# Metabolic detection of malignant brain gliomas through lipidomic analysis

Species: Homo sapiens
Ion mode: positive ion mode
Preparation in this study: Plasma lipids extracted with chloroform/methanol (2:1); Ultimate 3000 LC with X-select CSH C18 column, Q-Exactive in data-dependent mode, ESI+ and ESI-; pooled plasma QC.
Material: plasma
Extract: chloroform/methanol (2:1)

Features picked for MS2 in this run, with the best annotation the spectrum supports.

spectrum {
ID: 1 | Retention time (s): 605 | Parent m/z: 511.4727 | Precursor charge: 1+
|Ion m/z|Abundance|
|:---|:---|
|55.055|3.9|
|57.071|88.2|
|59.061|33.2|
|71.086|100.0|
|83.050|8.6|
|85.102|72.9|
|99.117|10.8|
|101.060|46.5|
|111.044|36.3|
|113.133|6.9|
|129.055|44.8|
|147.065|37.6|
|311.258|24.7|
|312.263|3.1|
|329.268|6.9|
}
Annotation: Ion formula C32H63O4+; adduct and structure open. Class: Fatty Acyls.

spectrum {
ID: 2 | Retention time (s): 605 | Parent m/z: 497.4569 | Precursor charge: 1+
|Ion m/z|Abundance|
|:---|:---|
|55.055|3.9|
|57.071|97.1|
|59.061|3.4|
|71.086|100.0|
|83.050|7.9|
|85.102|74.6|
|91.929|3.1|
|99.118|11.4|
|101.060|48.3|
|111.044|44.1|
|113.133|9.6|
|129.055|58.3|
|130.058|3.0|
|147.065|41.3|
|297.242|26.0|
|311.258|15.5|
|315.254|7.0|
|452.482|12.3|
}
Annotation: Ion formula C31H61O4+; adduct and structure open. Class: Fatty Acyls.

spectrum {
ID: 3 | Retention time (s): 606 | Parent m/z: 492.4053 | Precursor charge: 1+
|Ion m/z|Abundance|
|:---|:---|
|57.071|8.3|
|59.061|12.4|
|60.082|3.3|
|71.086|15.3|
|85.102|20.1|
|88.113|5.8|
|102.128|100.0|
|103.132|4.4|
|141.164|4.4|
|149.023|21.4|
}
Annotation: Ion formula C30H54NO4+; adduct and structure open. Class: Benzene and substituted derivatives.

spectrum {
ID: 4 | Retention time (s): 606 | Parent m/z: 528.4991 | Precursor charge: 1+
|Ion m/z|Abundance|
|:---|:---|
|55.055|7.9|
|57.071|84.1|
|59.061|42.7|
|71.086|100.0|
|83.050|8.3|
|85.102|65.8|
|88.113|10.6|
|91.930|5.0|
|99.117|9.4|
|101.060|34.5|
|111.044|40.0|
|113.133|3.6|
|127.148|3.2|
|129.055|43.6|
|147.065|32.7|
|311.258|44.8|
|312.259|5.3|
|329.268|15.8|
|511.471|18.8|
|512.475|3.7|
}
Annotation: C32H66NO4+; most likely C32H62O4 as [M+NH4]+. No structure assigned. Class: Fatty Acyls.
Candidates for C32H62O4 [M+NH4]+, with the chance of each: bis(11-methyldodecyl) hexanedioate, CC(C)CCCCCCCCCCOC(=O)CCCCC(=O)OCCCCCCCCCCC(C)C (0.23); ditridecyl hexanedioate, CCCCCCCCCCCCCOC(=O)CCCCC(=O)OCCCCCCCCCCCCC (0.06); bis(3-butylnonyl) hexanedioate, CCCCCCC(CCCC)CCOC(=O)CCCCC(=O)OCCC(CCCC)CCCCCC (0.05); not listed (0.66)

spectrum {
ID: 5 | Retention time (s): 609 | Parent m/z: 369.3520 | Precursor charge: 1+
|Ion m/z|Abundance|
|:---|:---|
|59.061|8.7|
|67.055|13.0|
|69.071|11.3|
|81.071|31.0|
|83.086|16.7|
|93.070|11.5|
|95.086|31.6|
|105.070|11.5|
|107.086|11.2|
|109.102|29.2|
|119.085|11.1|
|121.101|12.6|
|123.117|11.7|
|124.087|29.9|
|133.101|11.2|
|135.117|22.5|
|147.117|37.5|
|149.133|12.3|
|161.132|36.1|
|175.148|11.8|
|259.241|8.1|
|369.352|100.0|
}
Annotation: Ion formula C27H45+; adduct and structure open. Class: Steroids and steroid derivatives.

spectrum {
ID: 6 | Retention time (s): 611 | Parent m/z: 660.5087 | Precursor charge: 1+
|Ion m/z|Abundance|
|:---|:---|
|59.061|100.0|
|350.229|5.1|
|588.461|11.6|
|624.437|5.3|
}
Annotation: Unknown.

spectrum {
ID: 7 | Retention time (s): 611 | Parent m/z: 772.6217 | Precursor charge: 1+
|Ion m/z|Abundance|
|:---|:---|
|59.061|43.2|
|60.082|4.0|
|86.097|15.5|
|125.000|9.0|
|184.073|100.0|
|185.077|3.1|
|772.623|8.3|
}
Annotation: [M+H]+ of PC O-36:2, C44H86NO7P (rule-based lipid annotation).

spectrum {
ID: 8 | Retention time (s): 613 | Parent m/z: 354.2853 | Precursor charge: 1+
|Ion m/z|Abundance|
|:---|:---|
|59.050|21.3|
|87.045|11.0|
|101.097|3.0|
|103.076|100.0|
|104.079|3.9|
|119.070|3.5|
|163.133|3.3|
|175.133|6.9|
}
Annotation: C17H40NO6+; most likely C17H36O6 as [M+NH4]+. No structure assigned. Class: Organooxygen compounds.
Candidates for C17H36O6 [M+NH4]+, with the chance of each: CCCCOCCOCCOCOCCOCCOCCCC (0.42); not listed (0.58)

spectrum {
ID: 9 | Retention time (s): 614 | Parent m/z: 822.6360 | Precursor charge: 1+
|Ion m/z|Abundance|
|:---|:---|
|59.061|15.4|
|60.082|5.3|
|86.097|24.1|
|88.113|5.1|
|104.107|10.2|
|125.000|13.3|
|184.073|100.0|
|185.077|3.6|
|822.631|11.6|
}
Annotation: Level 3: PC O-40:5 | C48H88NO7P | [M+H]+.

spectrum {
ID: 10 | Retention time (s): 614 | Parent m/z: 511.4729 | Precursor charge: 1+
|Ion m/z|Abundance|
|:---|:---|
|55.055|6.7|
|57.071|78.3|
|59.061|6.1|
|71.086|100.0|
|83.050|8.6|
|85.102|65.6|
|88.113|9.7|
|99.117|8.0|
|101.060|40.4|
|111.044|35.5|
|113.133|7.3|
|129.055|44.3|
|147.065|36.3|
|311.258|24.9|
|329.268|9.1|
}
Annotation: Ion formula C32H63O4+; adduct and structure open. Class: Fatty Acyls.

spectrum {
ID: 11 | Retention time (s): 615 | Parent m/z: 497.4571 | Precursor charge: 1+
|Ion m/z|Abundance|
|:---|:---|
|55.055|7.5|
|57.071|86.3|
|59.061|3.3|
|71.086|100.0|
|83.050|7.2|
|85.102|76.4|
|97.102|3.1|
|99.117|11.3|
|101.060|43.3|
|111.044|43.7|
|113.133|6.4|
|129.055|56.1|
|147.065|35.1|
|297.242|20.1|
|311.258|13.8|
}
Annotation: Ion formula C31H61O4+; adduct and structure open. Class: Fatty Acyls.

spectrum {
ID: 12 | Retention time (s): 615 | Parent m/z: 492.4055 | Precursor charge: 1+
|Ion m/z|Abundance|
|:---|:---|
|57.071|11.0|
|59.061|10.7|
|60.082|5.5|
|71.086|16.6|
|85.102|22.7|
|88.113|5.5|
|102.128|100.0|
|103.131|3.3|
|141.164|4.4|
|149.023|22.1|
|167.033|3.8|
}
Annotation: Ion formula C30H54NO4+; adduct and structure open. Class: Benzene and substituted derivatives.
